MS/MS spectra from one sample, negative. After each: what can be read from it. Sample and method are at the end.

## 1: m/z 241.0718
[241.0719,100][C11H13O6- precursor] [223.0613,20][C11H11O5- loss of H2O] [164.0479,13][C9H8O3-•] [195.0663,11][C10H11O4- loss of CH2O2] [72.9931,9][C2HO3-] [180.0427,8][C9H8O4-•] [202.0788,5]
Call: The ion is C11H13O6-. Class: Phenylpropanoic acids.

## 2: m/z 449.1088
[449.1093,100][C21H21O11- precursor] [177.0195,79][C9H5O4-] [297.0773,43][C17H13O5-] [341.0665,43][C18H13O7-] [181.0507,40][C9H9O4-] [163.0402,38][C9H7O3-] [271.0827,20][C12H15O7-]
Call: The ion is C21H21O11-.

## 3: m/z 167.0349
[123.0452,100][C7H7O2- loss of CO2] [167.0350,49][C8H7O4- precursor] [152.0479,33] [95.0502,32][C6H7O- loss of C2O3]
Call: C8H7O4-; most likely C8H8O4 as [M-H]-. No structure assigned.
Chance of each structure for C8H8O4 [M-H]-: Norcantharidin, O=C1OC(=O)C2C3CCC(O3)C12: 15% | none of these: 85%

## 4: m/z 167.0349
[123.0453,100][C7H7O2- loss of CO2] [167.0350,94][C8H7O4- precursor] [95.0502,14][C6H7O- loss of C2O3] [152.0479,6]
Call: C8H7O4-; most likely C8H8O4 as [M-H]-. No structure assigned.
Chance of each structure for C8H8O4 [M-H]-: Norcantharidin, O=C1OC(=O)C2C3CCC(O3)C12: 15% | none of these: 85%

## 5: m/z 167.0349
[123.0452,100][C7H7O2- loss of CO2] [167.0350,95][C8H7O4- precursor] [95.0502,14][C6H7O- loss of C2O3] [152.0479,6]
Call: C8H7O4-; most likely C8H8O4 as [M-H]-. No structure assigned.
Chance of each structure for C8H8O4 [M-H]-: Norcantharidin, O=C1OC(=O)C2C3CCC(O3)C12: 15% | none of these: 85%

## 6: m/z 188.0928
[87.0452,100][C4H7O2-] [100.0405,14][C4H6NO2- loss of C4H8O2] [102.0561,6][C4H8NO2- loss of C4H6O2] [188.0927,5][C8H14NO4- precursor]
Call: C8H14NO4-; most likely C8H15NO4 as [M-H]-. No structure assigned. Class: Carboxylic acids and derivatives.

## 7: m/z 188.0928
[87.0452,100][C4H7O2-] [100.0404,25][C4H6NO2- loss of C4H8O2] [188.0927,21][C8H14NO4- precursor] [102.0561,3]
Call: The ion is C8H14NO4-. Class: Carboxylic acids and derivatives.

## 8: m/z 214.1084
[129.0558,100][C6H9O3- loss of C4H7NO] [99.0452,56][C5H7O2-] [214.1083,52][C10H16NO4- precursor] [111.0452,39][C6H7O2-]
Call: C10H16NO4-; most likely C10H17NO4 as [M-H]-. No structure assigned.

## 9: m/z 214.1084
[129.0558,100][C6H9O3- loss of C4H7NO] [214.1086,91][C10H16NO4- precursor] [102.0561,60][C4H8NO2-] [99.0452,59][C5H7O2-] [111.0452,41][C6H7O2-]
Call: The ion is C10H16NO4-.

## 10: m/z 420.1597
[248.0264,100][C11H8N2O3S-•] [317.0969,31][C16H17N2O3S-] [123.0089,30] [361.0864,24][C17H17N2O5S- loss of C3H9N] [154.9810,20] [153.9732,11] [333.0917,10][C16H17N2O4S- loss of C4H9NO] [202.0788,8] [264.0214,6] [124.0098,5] [420.1593,4][C20H26N3O5S- precursor]
Call: C20H26N3O5S- fits the precursor and fragments; [M-H]- of C20H27N3O5S. Structure not assigned.

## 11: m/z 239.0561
[239.0562,100][C11H11O6- precursor] [179.0349,36][C9H7O4- loss of C2H4O2] [221.0453,7][C11H9O5- loss of H2O] [202.0788,7] [123.0452,6][C7H7O2-] [209.0456,5][C10H9O5- loss of CH2O]
Call: The ion is C11H11O6-.

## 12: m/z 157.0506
[113.0609,100][C6H9O2- loss of CO2] [157.0506,28][C7H9O4- precursor] [69.0346,11][C4H5O- loss of C3H4O3]
Call: C7H9O4-; most likely C7H10O4 as [M-H]-. No structure assigned.
Chance of each structure for C7H10O4 [M-H]-: 4,5-dimethyl-2-oxooxolane-3-carboxylic acid, CC1OC(=O)C(C(=O)O)C1C: 10% | 2,3-dimethyl-5-oxooxolane-3-carboxylic acid, CC1OC(=O)CC1(C)C(=O)O: 5% | 2,4-dimethyl-5-oxotetrahydrofuran-3-carboxylic acid, CC1OC(=O)C(C)C1C(=O)O: 5% | 3,5-dimethyl-2-oxooxolane-3-carboxylic acid, CC1CC(C)(C(=O)O)C(=O)O1: 3% | none of these: 77%

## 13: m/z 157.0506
[113.0609,100][C6H9O2- loss of CO2] [157.0507,33][C7H9O4- precursor] [69.0346,16][C4H5O- loss of C3H4O3]
Call: C7H9O4-; most likely C7H10O4 as [M-H]-. No structure assigned.
Chance of each structure for C7H10O4 [M-H]-: 4,5-dimethyl-2-oxooxolane-3-carboxylic acid, CC1OC(=O)C(C(=O)O)C1C: 10% | 2,3-dimethyl-5-oxooxolane-3-carboxylic acid, CC1OC(=O)CC1(C)C(=O)O: 5% | 2,4-dimethyl-5-oxotetrahydrofuran-3-carboxylic acid, CC1OC(=O)C(C)C1C(=O)O: 5% | 3,5-dimethyl-2-oxooxolane-3-carboxylic acid, CC1CC(C)(C(=O)O)C(=O)O1: 3% | none of these: 77%

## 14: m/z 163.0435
[163.0438,100][C6H11O3S- precursor] [46.9962,50][CH3S-] [57.0347,7][C3H5O-] [115.0402,4][C5H7O3- loss of CH4S] [91.0554,3]
Call: C6H11O3S-; most likely C6H12O3S as [M-H]-. No structure assigned.

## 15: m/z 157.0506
[113.0609,100][C6H9O2- loss of CO2] [157.0506,66][C7H9O4- precursor] [69.0347,5][C4H5O- loss of C3H4O3]
Call: C7H9O4-; most likely C7H10O4 as [M-H]-. No structure assigned.
Chance of each structure for C7H10O4 [M-H]-: 4,5-dimethyl-2-oxooxolane-3-carboxylic acid, CC1OC(=O)C(C(=O)O)C1C: 10% | 2,3-dimethyl-5-oxooxolane-3-carboxylic acid, CC1OC(=O)CC1(C)C(=O)O: 5% | 2,4-dimethyl-5-oxotetrahydrofuran-3-carboxylic acid, CC1OC(=O)C(C)C1C(=O)O: 5% | 3,5-dimethyl-2-oxooxolane-3-carboxylic acid, CC1CC(C)(C(=O)O)C(=O)O1: 3% | none of these: 77%

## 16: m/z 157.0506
[113.0610,100][C6H9O2- loss of CO2] [157.0508,66][C7H9O4- precursor] [69.0346,9][C4H5O- loss of C3H4O3]
Call: C7H9O4-; most likely C7H10O4 as [M-H]-. No structure assigned.
Chance of each structure for C7H10O4 [M-H]-: 4,5-dimethyl-2-oxooxolane-3-carboxylic acid, CC1OC(=O)C(C(=O)O)C1C: 10% | 2,3-dimethyl-5-oxooxolane-3-carboxylic acid, CC1OC(=O)CC1(C)C(=O)O: 5% | 2,4-dimethyl-5-oxotetrahydrofuran-3-carboxylic acid, CC1OC(=O)C(C)C1C(=O)O: 5% | 3,5-dimethyl-2-oxooxolane-3-carboxylic acid, CC1CC(C)(C(=O)O)C(=O)O1: 3% | none of these: 77%

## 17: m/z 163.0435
[163.0437,100][C6H11O3S- precursor] [46.9961,52][CH3S-] [57.0346,8][C3H5O-] [115.0402,4][C5H7O3- loss of CH4S]
Call: C6H11O3S-; most likely C6H12O3S as [M-H]-. No structure assigned.

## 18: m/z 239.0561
[239.0563,100][C11H11O6- precursor] [179.0350,35][C9H7O4- loss of C2H4O2] [221.0457,6][C11H9O5- loss of H2O] [202.0788,6] [209.0457,6][C10H9O5- loss of CH2O] [123.0453,6][C7H7O2-]
Call: The ion is C11H11O6-.

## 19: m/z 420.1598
[248.0263,100][C11H8N2O3S-•] [317.0968,33][C16H17N2O3S-] [123.0089,32] [361.0863,23][C17H17N2O5S- loss of C3H9N] [154.9809,22] [153.9731,12] [333.0916,8][C16H17N2O4S- loss of C4H9NO] [202.0788,8] [124.0096,6] [264.0216,5] [420.1613,3][C20H26N3O5S- precursor]
Call: Ion C20H26N3O5S-; neutral C20H27N3O5S, RDBE 9; structure open.

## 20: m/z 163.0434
[46.9961,100][CH3S-] [163.0435,47][C6H11O3S- precursor] [57.0346,13][C3H5O-]
Call: C6H11O3S-; most likely C6H12O3S as [M-H]-. No structure assigned.

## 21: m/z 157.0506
[113.0608,100][C6H9O2- loss of CO2] [157.0506,71][C7H9O4- precursor] [69.0346,11][C4H5O- loss of C3H4O3]
Call: C7H9O4-; most likely C7H10O4 as [M-H]-. No structure assigned.
Chance of each structure for C7H10O4 [M-H]-: 4,5-dimethyl-2-oxooxolane-3-carboxylic acid, CC1OC(=O)C(C(=O)O)C1C: 10% | 2,3-dimethyl-5-oxooxolane-3-carboxylic acid, CC1OC(=O)CC1(C)C(=O)O: 5% | 2,4-dimethyl-5-oxotetrahydrofuran-3-carboxylic acid, CC1OC(=O)C(C)C1C(=O)O: 5% | 3,5-dimethyl-2-oxooxolane-3-carboxylic acid, CC1CC(C)(C(=O)O)C(=O)O1: 3% | none of these: 77%

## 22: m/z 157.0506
[113.0609,100][C6H9O2- loss of CO2] [157.0507,66][C7H9O4- precursor] [69.0346,8][C4H5O- loss of C3H4O3]
Call: C7H9O4-; most likely C7H10O4 as [M-H]-. No structure assigned.
Chance of each structure for C7H10O4 [M-H]-: 4,5-dimethyl-2-oxooxolane-3-carboxylic acid, CC1OC(=O)C(C(=O)O)C1C: 10% | 2,3-dimethyl-5-oxooxolane-3-carboxylic acid, CC1OC(=O)CC1(C)C(=O)O: 5% | 2,4-dimethyl-5-oxotetrahydrofuran-3-carboxylic acid, CC1OC(=O)C(C)C1C(=O)O: 5% | 3,5-dimethyl-2-oxooxolane-3-carboxylic acid, CC1CC(C)(C(=O)O)C(=O)O1: 3% | none of these: 77%

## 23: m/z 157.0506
[113.0608,100][C6H9O2- loss of CO2] [157.0506,74][C7H9O4- precursor] [69.0346,13][C4H5O- loss of C3H4O3]
Call: C7H9O4-; most likely C7H10O4 as [M-H]-. No structure assigned.
Chance of each structure for C7H10O4 [M-H]-: 4,5-dimethyl-2-oxooxolane-3-carboxylic acid, CC1OC(=O)C(C(=O)O)C1C: 10% | 2,3-dimethyl-5-oxooxolane-3-carboxylic acid, CC1OC(=O)CC1(C)C(=O)O: 5% | 2,4-dimethyl-5-oxotetrahydrofuran-3-carboxylic acid, CC1OC(=O)C(C)C1C(=O)O: 5% | 3,5-dimethyl-2-oxooxolane-3-carboxylic acid, CC1CC(C)(C(=O)O)C(=O)O1: 3% | none of these: 77%

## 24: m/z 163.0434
[163.0436,100][C6H11O3S- precursor] [46.9961,53][CH3S-] [57.0346,8][C3H5O-] [115.0401,4][C5H7O3- loss of CH4S]
Call: C6H11O3S-; most likely C6H12O3S as [M-H]-. No structure assigned.

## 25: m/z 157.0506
[113.0610,100][C6H9O2- loss of CO2] [157.0508,73][C7H9O4- precursor] [69.0347,5][C4H5O- loss of C3H4O3]
Call: C7H9O4-; most likely C7H10O4 as [M-H]-. No structure assigned.
Chance of each structure for C7H10O4 [M-H]-: 4,5-dimethyl-2-oxooxolane-3-carboxylic acid, CC1OC(=O)C(C(=O)O)C1C: 10% | 2,3-dimethyl-5-oxooxolane-3-carboxylic acid, CC1OC(=O)CC1(C)C(=O)O: 5% | 2,4-dimethyl-5-oxotetrahydrofuran-3-carboxylic acid, CC1OC(=O)C(C)C1C(=O)O: 5% | 3,5-dimethyl-2-oxooxolane-3-carboxylic acid, CC1CC(C)(C(=O)O)C(=O)O1: 3% | none of these: 77%

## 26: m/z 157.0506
[113.0609,100][C6H9O2- loss of CO2] [157.0507,67][C7H9O4- precursor] [69.0346,20][C4H5O- loss of C3H4O3]
Call: C7H9O4-; most likely C7H10O4 as [M-H]-. No structure assigned.
Chance of each structure for C7H10O4 [M-H]-: 4,5-dimethyl-2-oxooxolane-3-carboxylic acid, CC1OC(=O)C(C(=O)O)C1C: 10% | 2,3-dimethyl-5-oxooxolane-3-carboxylic acid, CC1OC(=O)CC1(C)C(=O)O: 5% | 2,4-dimethyl-5-oxotetrahydrofuran-3-carboxylic acid, CC1OC(=O)C(C)C1C(=O)O: 5% | 3,5-dimethyl-2-oxooxolane-3-carboxylic acid, CC1CC(C)(C(=O)O)C(=O)O1: 3% | none of these: 77%

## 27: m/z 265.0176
[265.0175,100][C12H9O5S- precursor] [171.9835,28][C6H4O4S-•] [108.0217,19][C6H4O2-•] [79.9573,10] [202.0788,7]
Call: C12H9O5S-; most likely C12H10O5S as [M-H]-. No structure assigned. Class: Benzene and substituted derivatives.
Chance of each structure for C12H10O5S [M-H]-: 4-(4-hydroxyphenoxy)benzenesulfonic acid, O=S(=O)(O)c1ccc(Oc2ccc(O)cc2)cc1: 48% | 4-(2-hydroxyphenoxy)benzenesulfonic acid, O=S(=O)(O)c1ccc(Oc2ccccc2O)cc1: 4% | none of these: 48%

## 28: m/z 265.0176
[265.0176,100][C12H9O5S- precursor] [171.9835,30][C6H4O4S-•] [108.0217,21][C6H4O2-•] [79.9573,11]
Call: C12H9O5S-; most likely C12H10O5S as [M-H]-. No structure assigned.
Chance of each structure for C12H10O5S [M-H]-: 4-(4-hydroxyphenoxy)benzenesulfonic acid, O=S(=O)(O)c1ccc(Oc2ccc(O)cc2)cc1: 48% | 4-(2-hydroxyphenoxy)benzenesulfonic acid, O=S(=O)(O)c1ccc(Oc2ccccc2O)cc1: 4% | none of these: 48%

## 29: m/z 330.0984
[312.0885,100][C17H14NO5- loss of H2O] [330.0989,37][C17H16NO6- precursor] [109.0298,18][C6H5O2-] [220.0618,16][C11H10NO4-] [202.0788,12] [135.0091,9]
Call: C17H16NO6-; most likely C17H17NO6 as [M-H]-. No structure assigned.
Chance of each structure for C17H17NO6 [M-H]-: Cc1cc(O)c(C(=O)c2c(O)cccc2O)c(C(=O)NCCO)c1 (in silico): 10% | none of these: 90%

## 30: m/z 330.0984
[312.0876,100][C17H14NO5- loss of H2O] [330.0979,33][C17H16NO6- precursor] [109.0295,20][C6H5O2-] [220.0613,16][C11H10NO4-] [135.0087,9]
Call: C17H16NO6-; most likely C17H17NO6 as [M-H]-. No structure assigned. Class: Benzene and substituted derivatives.
Chance of each structure for C17H17NO6 [M-H]-: Cc1cc(O)c(C(=O)c2c(O)cccc2O)c(C(=O)NCCO)c1 (in silico): 10% | none of these: 90%

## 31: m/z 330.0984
[312.0876,100][C17H14NO5- loss of H2O] [330.0981,32][C17H16NO6- precursor] [109.0295,19][C6H5O2-] [220.0613,17][C11H10NO4-]
Call: C17H16NO6-; most likely C17H17NO6 as [M-H]-. No structure assigned. Class: Benzene and substituted derivatives.
Chance of each structure for C17H17NO6 [M-H]-: Cc1cc(O)c(C(=O)c2c(O)cccc2O)c(C(=O)NCCO)c1 (in silico): 10% | none of these: 90%

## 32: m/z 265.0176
[265.0179,100][C12H9O5S- precursor] [171.9836,28][C6H4O4S-•] [108.0218,19][C6H4O2-•] [79.9574,10] [202.0788,7]
Call: C12H9O5S-; most likely C12H10O5S as [M-H]-. No structure assigned. Class: Benzene and substituted derivatives.
Chance of each structure for C12H10O5S [M-H]-: 4-(4-hydroxyphenoxy)benzenesulfonic acid, O=S(=O)(O)c1ccc(Oc2ccc(O)cc2)cc1: 48% | 4-(2-hydroxyphenoxy)benzenesulfonic acid, O=S(=O)(O)c1ccc(Oc2ccccc2O)cc1: 4% | none of these: 48%

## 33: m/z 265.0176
[265.0177,100][C12H9O5S- precursor] [171.9835,29][C6H4O4S-•] [108.0217,18][C6H4O2-•] [79.9574,10] [202.0788,7]
Call: C12H9O5S-; most likely C12H10O5S as [M-H]-. No structure assigned. Class: Benzene and substituted derivatives.
Chance of each structure for C12H10O5S [M-H]-: 4-(4-hydroxyphenoxy)benzenesulfonic acid, O=S(=O)(O)c1ccc(Oc2ccc(O)cc2)cc1: 48% | 4-(2-hydroxyphenoxy)benzenesulfonic acid, O=S(=O)(O)c1ccc(Oc2ccccc2O)cc1: 4% | none of these: 48%
